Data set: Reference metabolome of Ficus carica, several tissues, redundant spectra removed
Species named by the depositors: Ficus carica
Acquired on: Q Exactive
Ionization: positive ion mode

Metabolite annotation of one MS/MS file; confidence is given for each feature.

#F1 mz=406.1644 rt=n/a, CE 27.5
(58.9959,0.129) = C2H3S+
(76.0223,0.214) = C2H6NS+
(81.0706,0.181) = C6H9+
(84.0451,0.272) = C4H6NO+
(98.0969,0.124) = C6H12N+
(116.0168,0.235) = C4H6NOS+
(156.0842,0.213) = C8H14NS+
(162.0222,0.228) = C5H8NO3S+
(174.0948,0.130) = C8H16NOS+
(259.1113,1.000) = C11H19N2O3S+
Ion C16H28N3O7S+, likely [M+H]+ of C16H27N3O7S; structure open. Class: Carboxylic acids and derivatives.
Possible structures for C16H27N3O7S [M+H]+ (probability): 0.30 CCCC(CC=O)SCC(NC(=O)CCC(N)C(=O)O)C(=O)NCC(=O)O; 0.70 not listed

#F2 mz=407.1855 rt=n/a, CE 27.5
(81.0706,0.046) = C6H9+
(95.0862,0.045) = C7H11+
(153.0184,0.102) = C7H5O4+
(199.0757,0.050) = C13H11O2+
(227.0702,0.038)
(255.0654,0.196) = C15H11O4+
(283.0602,1.000) = C16H11O5+
(297.0762,0.042) = C17H13O5+
(325.1067,0.045) = C19H17O5+ (C6H10 lost)
(407.1856,0.154) = C25H27O5+ precursor
Composition C25H27O5+; not identified further.

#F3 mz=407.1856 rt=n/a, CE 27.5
(67.0551,0.028)
(69.0707,0.063) = C5H9+
(93.0704,0.033)
(103.0547,0.037)
(131.0494,0.199) = C9H7O+
(165.0184,0.065) = C8H5O4+
(283.0604,0.301) = C16H11O5+
(295.0603,0.504) = C17H11O5+
(351.1229,1.000) = C21H19O5+ (C4H8 lost)
(407.1852,0.123) = C25H27O5+ precursor
Ion C25H27O5+, likely [M+H]+ of C25H26O5; structure open. Class: Isoflavonoids.
Possible structures for C25H26O5 [M+H]+ (probability): 0.14 isolupalbigenin, CC(C)=CCc1cc(-c2coc3c(CC=C(C)C)c(O)cc(O)c3c2=O)ccc1O; 0.14 lupalbigenin, CC(C)=CCc1cc(-c2coc3cc(O)c(CC=C(C)C)c(O)c3c2=O)ccc1O; 0.72 not listed

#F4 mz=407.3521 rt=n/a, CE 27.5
(57.0708,0.213) = C4H9+
(67.0551,0.202) = C5H7+
(69.0344,0.192) = C4H5O+
(69.0707,0.237) = C5H9+
(81.0707,0.359) = C6H9+
(95.0862,0.317) = C7H11+
(109.1017,0.205) = C8H13+
(123.0443,0.266) = C7H7O2+
(389.3419,0.491) = C26H45O2+ (H2O lost)
(407.3529,1.000) = C26H47O3+ precursor
Composition C26H47O3+; not identified further.

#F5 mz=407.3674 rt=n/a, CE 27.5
(81.0706,0.517) = C6H9+
(93.0705,0.297) = C7H9+
(95.0861,0.788) = C7H11+
(107.0860,0.420) = C8H11+
(109.1016,0.617) = C8H13+
(119.0859,0.371) = C9H11+
(121.1015,0.518) = C9H13+
(123.1171,0.335) = C9H15+
(133.1014,0.442) = C10H13+
(407.3678,1.000) = C30H47+ precursor
Composition C30H47+; not identified further.
